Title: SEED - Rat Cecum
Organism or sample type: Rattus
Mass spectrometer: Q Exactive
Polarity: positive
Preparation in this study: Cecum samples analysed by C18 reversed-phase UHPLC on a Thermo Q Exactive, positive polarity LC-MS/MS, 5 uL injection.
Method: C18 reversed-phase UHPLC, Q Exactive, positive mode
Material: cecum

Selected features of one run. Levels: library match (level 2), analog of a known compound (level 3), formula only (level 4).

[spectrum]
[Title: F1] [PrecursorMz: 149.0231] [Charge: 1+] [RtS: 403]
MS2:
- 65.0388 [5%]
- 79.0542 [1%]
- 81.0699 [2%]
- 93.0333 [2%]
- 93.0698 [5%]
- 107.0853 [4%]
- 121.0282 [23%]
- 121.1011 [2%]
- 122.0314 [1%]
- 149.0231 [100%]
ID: The ion is C8H5O3+.
Peak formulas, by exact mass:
m/z 65.0388 C5H5+ loss of C3O3
m/z 93.0333 C6H5O+ loss of C2O2
m/z 121.0282 C7H5O2+ loss of CO
m/z 149.0231 C8H5O3+ precursor

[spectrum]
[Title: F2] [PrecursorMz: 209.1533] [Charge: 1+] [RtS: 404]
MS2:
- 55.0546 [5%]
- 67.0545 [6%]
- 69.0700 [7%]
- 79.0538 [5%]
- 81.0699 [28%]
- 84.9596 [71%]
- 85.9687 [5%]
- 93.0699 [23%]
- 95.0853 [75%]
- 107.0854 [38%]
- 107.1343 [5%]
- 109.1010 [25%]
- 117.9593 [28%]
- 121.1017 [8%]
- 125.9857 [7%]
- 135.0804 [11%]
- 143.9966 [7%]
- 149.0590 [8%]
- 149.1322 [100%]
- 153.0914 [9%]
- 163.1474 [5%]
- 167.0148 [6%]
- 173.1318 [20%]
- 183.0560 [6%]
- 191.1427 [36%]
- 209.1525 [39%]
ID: The ion is C13H21O2+.
Peak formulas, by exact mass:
m/z 55.0546 C4H7+ loss of C9H14O2
m/z 67.0545 C5H7+ loss of C8H14O2
m/z 69.0700 C5H9+ loss of C8H12O2
m/z 79.0538 C6H7+ loss of C7H14O2
m/z 81.0699 C6H9+ loss of C7H12O2
m/z 93.0699 C7H9+ loss of C6H12O2
m/z 95.0853 C7H11+ loss of C6H10O2
m/z 107.0854 C8H11+ loss of C5H10O2
m/z 109.1010 C8H13+ loss of C5H8O2
m/z 121.1017 C9H13+ loss of C4H8O2
m/z 135.0804 C9H11O+ loss of C4H10O
m/z 149.1322 C11H17+ loss of C2H4O2
m/z 153.0914 C9H13O2+ loss of C4H8
m/z 163.1474 C12H19+ loss of CH2O2
m/z 173.1318 C13H17+ loss of 2 H2O
m/z 191.1427 C13H19O+ loss of H2O
m/z 209.1525 C13H21O2+ precursor

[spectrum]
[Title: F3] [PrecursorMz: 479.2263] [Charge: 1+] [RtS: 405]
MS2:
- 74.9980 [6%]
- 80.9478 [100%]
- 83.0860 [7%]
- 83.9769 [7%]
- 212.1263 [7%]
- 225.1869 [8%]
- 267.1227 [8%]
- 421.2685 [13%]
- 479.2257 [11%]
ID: Not annotated.

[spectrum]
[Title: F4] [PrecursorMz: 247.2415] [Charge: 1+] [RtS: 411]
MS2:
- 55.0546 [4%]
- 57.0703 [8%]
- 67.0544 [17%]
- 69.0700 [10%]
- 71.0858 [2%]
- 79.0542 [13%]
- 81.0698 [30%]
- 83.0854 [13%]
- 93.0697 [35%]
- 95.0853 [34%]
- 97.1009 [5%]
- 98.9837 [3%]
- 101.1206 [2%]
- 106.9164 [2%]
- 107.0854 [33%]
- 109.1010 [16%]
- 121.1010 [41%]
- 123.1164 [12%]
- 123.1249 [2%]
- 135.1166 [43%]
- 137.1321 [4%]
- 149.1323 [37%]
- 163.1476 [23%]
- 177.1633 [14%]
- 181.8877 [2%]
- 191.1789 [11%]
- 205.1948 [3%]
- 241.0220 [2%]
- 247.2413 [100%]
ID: The ion is C18H31+.
Peak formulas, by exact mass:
m/z 55.0546 C4H7+ loss of C14H24
m/z 57.0703 C4H9+ loss of C14H22
m/z 67.0544 C5H7+ loss of C13H24
m/z 69.0700 C5H9+ loss of C13H22
m/z 71.0858 C5H11+ loss of C13H20
m/z 79.0542 C6H7+ loss of C12H24
m/z 81.0698 C6H9+ loss of C12H22
m/z 83.0854 C6H11+ loss of C12H20
m/z 93.0697 C7H9+ loss of C11H22
m/z 95.0853 C7H11+ loss of C11H20
m/z 97.1009 C7H13+ loss of C11H18
m/z 107.0854 C8H11+ loss of C10H20
m/z 109.1010 C8H13+ loss of C10H18
m/z 121.1010 C9H13+ loss of C9H18
m/z 123.1164 C9H15+ loss of C9H16
m/z 135.1166 C10H15+ loss of C8H16
m/z 137.1321 C10H17+ loss of C8H14
m/z 149.1323 C11H17+ loss of C7H14
m/z 163.1476 C12H19+ loss of C6H12
m/z 177.1633 C13H21+ loss of C5H10
m/z 191.1789 C14H23+ loss of C4H8
m/z 205.1948 C15H25+ loss of C3H6
m/z 247.2413 C18H31+ precursor

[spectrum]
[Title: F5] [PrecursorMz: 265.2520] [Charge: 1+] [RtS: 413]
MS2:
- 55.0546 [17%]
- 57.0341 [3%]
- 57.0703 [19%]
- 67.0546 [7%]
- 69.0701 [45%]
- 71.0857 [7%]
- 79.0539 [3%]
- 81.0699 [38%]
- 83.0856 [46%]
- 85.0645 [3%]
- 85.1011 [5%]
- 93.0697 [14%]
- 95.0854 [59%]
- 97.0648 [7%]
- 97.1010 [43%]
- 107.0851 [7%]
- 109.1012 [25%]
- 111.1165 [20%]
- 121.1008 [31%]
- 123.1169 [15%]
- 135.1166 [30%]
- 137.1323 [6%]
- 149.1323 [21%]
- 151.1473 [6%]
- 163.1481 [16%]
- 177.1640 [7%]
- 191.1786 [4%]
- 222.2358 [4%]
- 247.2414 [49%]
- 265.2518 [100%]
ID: Lipid FA 18:1 (C18H34O2, [M+H-H2O]+), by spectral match. (fatty acid).
Peak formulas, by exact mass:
m/z 55.0546 C4H7+
m/z 57.0341 C3H5O+
m/z 57.0703 C4H9+
m/z 67.0546 C5H7+ loss of C13H26O
m/z 69.0701 C5H9+ loss of C13H24O
m/z 71.0857 C5H11+ loss of C13H22O
m/z 79.0539 C6H7+ loss of C12H26O
m/z 81.0699 C6H9+ loss of C12H24O
m/z 83.0856 C6H11+ loss of C12H22O
m/z 85.0645 C5H9O+ loss of C13H24
m/z 85.1011 C6H13+ loss of C12H20O
m/z 93.0697 C7H9+ loss of C11H24O
m/z 95.0854 C7H11+ loss of C11H22O
m/z 97.0648 C6H9O+ loss of C12H24
m/z 97.1010 C7H13+ loss of C11H20O
m/z 107.0851 C8H11+ loss of C10H22O
m/z 109.1012 C8H13+ loss of C10H20O
m/z 111.1165 C8H15+ loss of C10H18O
m/z 121.1008 C9H13+ loss of C9H20O
m/z 123.1169 C9H15+ loss of C9H18O
m/z 135.1166 C10H15+ loss of C8H18O
m/z 137.1323 C10H17+ loss of C8H16O
m/z 149.1323 C11H17+ loss of C7H16O
m/z 151.1473 C11H19+ loss of C7H14O
m/z 163.1481 C12H19+ loss of C6H14O
m/z 177.1640 C13H21+ loss of C5H12O
m/z 191.1786 C14H23+ loss of C4H10O
m/z 247.2414 C18H31+ loss of H2O
m/z 265.2518 C18H33O+ precursor

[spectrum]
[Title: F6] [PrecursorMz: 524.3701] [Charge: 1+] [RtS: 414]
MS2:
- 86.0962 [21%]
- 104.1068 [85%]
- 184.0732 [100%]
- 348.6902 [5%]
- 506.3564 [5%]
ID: lysophosphatidylcholine; LPC 18:0; C26H54NO7P; [M+H]+.
Peak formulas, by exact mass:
m/z 86.0962 C5H12N+
m/z 104.1068 C5H14NO+
m/z 184.0732 C5H15NO4P+

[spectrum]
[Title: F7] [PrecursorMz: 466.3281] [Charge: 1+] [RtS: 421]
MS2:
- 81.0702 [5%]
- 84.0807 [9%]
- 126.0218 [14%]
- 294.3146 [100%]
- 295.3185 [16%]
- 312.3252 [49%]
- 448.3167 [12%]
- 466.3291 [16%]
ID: C23H49NO6P+; most likely C23H48NO6P as [M+H]+. No structure assigned. Class: Glycerophospholipids.
Structure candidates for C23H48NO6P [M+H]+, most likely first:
CCCCCCCCC=CCCCCCCCCNCCOP(=O)(O)OCC(O)CO (in silico), p=15%
other, p=85%
Peak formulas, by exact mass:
m/z 81.0702 C6H9+
m/z 84.0807 C5H10N+
m/z 294.3146 C20H40N+ loss of C3H9O6P
m/z 312.3252 C20H42NO+ loss of C3H7O5P
m/z 448.3167 C23H47NO5P+ loss of H2O
m/z 466.3291 C23H49NO6P+ precursor

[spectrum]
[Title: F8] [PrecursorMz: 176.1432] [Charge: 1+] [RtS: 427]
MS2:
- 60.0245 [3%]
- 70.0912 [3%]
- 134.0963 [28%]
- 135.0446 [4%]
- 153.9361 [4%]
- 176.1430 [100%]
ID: The ion is C12H18N+.
Peak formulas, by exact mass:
m/z 134.0963 C9H12N+ loss of C3H6
m/z 176.1430 C12H18N+ precursor

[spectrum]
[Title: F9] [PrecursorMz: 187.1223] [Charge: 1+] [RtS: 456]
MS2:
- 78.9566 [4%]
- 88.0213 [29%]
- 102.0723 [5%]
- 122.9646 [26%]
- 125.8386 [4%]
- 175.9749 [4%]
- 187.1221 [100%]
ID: No confident match or formula.

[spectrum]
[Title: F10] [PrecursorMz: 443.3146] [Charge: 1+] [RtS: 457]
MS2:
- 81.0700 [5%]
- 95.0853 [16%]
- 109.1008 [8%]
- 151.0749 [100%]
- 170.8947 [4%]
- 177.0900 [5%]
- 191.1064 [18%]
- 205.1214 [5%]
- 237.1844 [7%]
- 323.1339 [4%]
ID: The ion is C28H43O4+.
Structure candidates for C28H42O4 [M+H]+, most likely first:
CC(=CCCC1(C)CCc2c(C)c(O)cc(C)c2O1)CCC=C(C)CCCC(C)C(=O)O, p=14%
COc1cc(C)c2c(c1)CCC(C)(CCC=C(C)CCC=C(C)CCCC(C)C(=O)O)O2, p=13%
CC(=CCCC1(C)CCc2cc(O)c(C)c(C)c2O1)CCC=C(C)CCCC(C)C(=O)O (in silico), p=6%
other, p=67%
Peak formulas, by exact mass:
m/z 81.0700 C6H9+
m/z 95.0853 C7H11+
m/z 109.1008 C8H13+
m/z 151.0749 C9H11O2+
m/z 177.0900 C11H13O2+
m/z 191.1064 C12H15O2+
m/z 205.1214 C13H17O2+
m/z 237.1844 C15H25O2+

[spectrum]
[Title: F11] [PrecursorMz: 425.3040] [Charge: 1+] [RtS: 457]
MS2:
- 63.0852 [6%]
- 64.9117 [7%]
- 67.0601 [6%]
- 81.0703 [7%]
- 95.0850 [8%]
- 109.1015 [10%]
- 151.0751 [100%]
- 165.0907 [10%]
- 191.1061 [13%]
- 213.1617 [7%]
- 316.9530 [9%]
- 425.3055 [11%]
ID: The ion is C28H41O3+.
Peak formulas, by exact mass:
m/z 81.0703 C6H9+
m/z 95.0850 C7H11+
m/z 109.1015 C8H13+
m/z 151.0751 C9H11O2+
m/z 165.0907 C10H13O2+
m/z 191.1061 C12H15O2+
m/z 425.3055 C28H41O3+ precursor

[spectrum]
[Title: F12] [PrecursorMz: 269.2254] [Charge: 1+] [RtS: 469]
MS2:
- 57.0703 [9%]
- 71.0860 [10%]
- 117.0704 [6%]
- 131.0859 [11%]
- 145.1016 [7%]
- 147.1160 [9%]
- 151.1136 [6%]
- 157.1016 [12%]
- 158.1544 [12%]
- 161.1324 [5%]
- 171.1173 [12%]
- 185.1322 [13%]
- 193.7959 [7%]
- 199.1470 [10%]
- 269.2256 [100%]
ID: The ion is C20H29+.
Peak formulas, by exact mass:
m/z 57.0703 C4H9+
m/z 71.0860 C5H11+ loss of C15H18
m/z 117.0704 C9H9+ loss of C11H20
m/z 131.0859 C10H11+ loss of C10H18
m/z 145.1016 C11H13+ loss of C9H16
m/z 147.1160 C11H15+ loss of C9H14
m/z 157.1016 C12H13+ loss of C8H16
m/z 161.1324 C12H17+ loss of C8H12
m/z 171.1173 C13H15+ loss of C7H14
m/z 185.1322 C14H17+ loss of C6H12
m/z 199.1470 C15H19+ loss of C5H10
m/z 269.2256 C20H29+ precursor

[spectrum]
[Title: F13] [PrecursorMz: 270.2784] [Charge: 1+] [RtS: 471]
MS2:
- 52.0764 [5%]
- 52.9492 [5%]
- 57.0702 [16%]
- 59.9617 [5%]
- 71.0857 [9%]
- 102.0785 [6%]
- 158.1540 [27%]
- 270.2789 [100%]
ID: C17H36NO+; most likely C17H35NO as [M+H]+. No structure assigned.
Structure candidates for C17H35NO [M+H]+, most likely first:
N,N-bis(2-ethylhexyl)formamide, CCCCC(CC)CN(C=O)CC(CC)CCCC, p=28%
N,N-dioctylformamide, CCCCCCCCN(C=O)CCCCCCCC, p=6%
N-octylnonanamide, CCCCCCCCNC(=O)CCCCCCCC, p=4%
other, p=62%
Peak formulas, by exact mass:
m/z 57.0702 C4H9+
m/z 71.0857 C5H11+ loss of C12H25NO
m/z 158.1540 C9H20NO+ loss of C8H16
m/z 270.2789 C17H36NO+ precursor

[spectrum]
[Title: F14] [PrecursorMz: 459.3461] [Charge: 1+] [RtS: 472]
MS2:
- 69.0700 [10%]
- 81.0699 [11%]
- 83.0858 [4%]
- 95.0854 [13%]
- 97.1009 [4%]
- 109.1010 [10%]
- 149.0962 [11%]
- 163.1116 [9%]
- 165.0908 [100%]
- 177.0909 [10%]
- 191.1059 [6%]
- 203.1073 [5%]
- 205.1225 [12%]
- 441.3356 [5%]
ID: The ion is C29H47O4+. Class: Prenol lipids.
Peak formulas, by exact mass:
m/z 69.0700 C5H9+
m/z 81.0699 C6H9+
m/z 83.0858 C6H11+
m/z 95.0854 C7H11+
m/z 97.1009 C7H13+
m/z 109.1010 C8H13+
m/z 149.0962 C10H13O+
m/z 163.1116 C11H15O+
m/z 165.0908 C10H13O2+
m/z 177.0909 C11H13O2+
m/z 191.1059 C12H15O2+
m/z 203.1073 C13H15O2+
m/z 205.1225 C13H17O2+
m/z 441.3356 C29H45O3+ loss of H2O

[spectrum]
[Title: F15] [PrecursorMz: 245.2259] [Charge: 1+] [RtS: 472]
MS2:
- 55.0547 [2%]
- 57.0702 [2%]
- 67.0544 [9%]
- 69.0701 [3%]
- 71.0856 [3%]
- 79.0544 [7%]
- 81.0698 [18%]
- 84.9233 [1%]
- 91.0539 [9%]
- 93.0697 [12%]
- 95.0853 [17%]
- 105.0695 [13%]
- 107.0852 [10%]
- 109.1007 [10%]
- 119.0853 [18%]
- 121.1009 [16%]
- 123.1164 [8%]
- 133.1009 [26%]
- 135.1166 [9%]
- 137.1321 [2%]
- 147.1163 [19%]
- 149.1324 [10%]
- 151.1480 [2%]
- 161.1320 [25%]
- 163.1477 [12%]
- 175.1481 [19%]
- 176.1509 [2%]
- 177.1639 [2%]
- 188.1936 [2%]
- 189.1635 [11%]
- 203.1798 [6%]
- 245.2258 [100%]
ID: The ion is C18H29+.
Peak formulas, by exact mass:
m/z 55.0547 C4H7+ loss of C14H22
m/z 57.0702 C4H9+ loss of C14H20
m/z 67.0544 C5H7+ loss of C13H22
m/z 69.0701 C5H9+ loss of C13H20
m/z 71.0856 C5H11+ loss of C13H18
m/z 79.0544 C6H7+ loss of C12H22
m/z 81.0698 C6H9+ loss of C12H20
m/z 91.0539 C7H7+ loss of C11H22
m/z 93.0697 C7H9+ loss of C11H20
m/z 95.0853 C7H11+ loss of C11H18
m/z 105.0695 C8H9+ loss of C10H20
m/z 107.0852 C8H11+ loss of C10H18
m/z 109.1007 C8H13+ loss of C10H16
m/z 119.0853 C9H11+ loss of C9H18
m/z 121.1009 C9H13+ loss of C9H16
m/z 123.1164 C9H15+ loss of C9H14
m/z 133.1009 C10H13+ loss of C8H16
m/z 135.1166 C10H15+ loss of C8H14
m/z 137.1321 C10H17+ loss of C8H12
m/z 147.1163 C11H15+ loss of C7H14
m/z 149.1324 C11H17+ loss of C7H12
m/z 151.1480 C11H19+ loss of C7H10
m/z 161.1320 C12H17+ loss of C6H12
m/z 163.1477 C12H19+ loss of C6H10
m/z 175.1481 C13H19+ loss of C5H10
m/z 177.1639 C13H21+ loss of C5H8
m/z 189.1635 C14H21+ loss of C4H8
m/z 203.1798 C15H23+ loss of C3H6
m/z 245.2258 C18H29+ precursor

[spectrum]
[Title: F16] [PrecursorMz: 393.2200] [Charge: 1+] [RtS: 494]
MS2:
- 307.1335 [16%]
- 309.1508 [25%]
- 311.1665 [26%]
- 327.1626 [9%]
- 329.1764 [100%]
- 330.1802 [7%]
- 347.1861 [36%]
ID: No confident match or formula.

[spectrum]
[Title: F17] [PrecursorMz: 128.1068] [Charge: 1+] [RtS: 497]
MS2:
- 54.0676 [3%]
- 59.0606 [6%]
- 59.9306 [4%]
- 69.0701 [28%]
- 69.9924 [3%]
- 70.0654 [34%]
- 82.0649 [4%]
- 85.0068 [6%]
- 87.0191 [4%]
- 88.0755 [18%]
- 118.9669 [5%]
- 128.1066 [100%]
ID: The ion is C7H14NO+.
Structure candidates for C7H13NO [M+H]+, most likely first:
1-acetylpiperidine, CC(=O)N1CCCCC1, p=13%
other, p=87%
Peak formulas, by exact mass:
m/z 69.0701 C5H9+ loss of C2H5NO
m/z 70.0654 C4H8N+ loss of C3H6O
m/z 82.0649 C5H8N+ loss of C2H6O
m/z 88.0755 C4H10NO+ loss of C3H4
m/z 128.1066 C7H14NO+ precursor

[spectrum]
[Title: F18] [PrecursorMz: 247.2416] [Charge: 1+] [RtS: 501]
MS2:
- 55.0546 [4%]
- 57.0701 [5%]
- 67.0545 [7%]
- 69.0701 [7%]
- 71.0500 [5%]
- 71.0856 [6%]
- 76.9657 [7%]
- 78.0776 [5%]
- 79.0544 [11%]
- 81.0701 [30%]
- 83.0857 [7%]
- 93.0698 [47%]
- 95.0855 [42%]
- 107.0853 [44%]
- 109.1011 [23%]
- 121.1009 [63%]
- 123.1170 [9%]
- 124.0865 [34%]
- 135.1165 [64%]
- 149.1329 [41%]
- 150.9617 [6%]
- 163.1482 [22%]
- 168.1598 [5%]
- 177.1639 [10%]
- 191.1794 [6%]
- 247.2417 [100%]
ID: The ion is C18H31+.
Peak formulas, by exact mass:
m/z 55.0546 C4H7+ loss of C14H24
m/z 57.0701 C4H9+ loss of C14H22
m/z 67.0545 C5H7+ loss of C13H24
m/z 69.0701 C5H9+ loss of C13H22
m/z 71.0856 C5H11+ loss of C13H20
m/z 79.0544 C6H7+ loss of C12H24
m/z 81.0701 C6H9+ loss of C12H22
m/z 83.0857 C6H11+ loss of C12H20
m/z 93.0698 C7H9+ loss of C11H22
m/z 95.0855 C7H11+ loss of C11H20
m/z 107.0853 C8H11+ loss of C10H20
m/z 109.1011 C8H13+ loss of C10H18
m/z 121.1009 C9H13+ loss of C9H18
m/z 123.1170 C9H15+ loss of C9H16
m/z 135.1165 C10H15+ loss of C8H16
m/z 149.1329 C11H17+ loss of C7H14
m/z 163.1482 C12H19+ loss of C6H12
m/z 177.1639 C13H21+ loss of C5H10
m/z 191.1794 C14H23+ loss of C4H8
m/z 247.2417 C18H31+ precursor
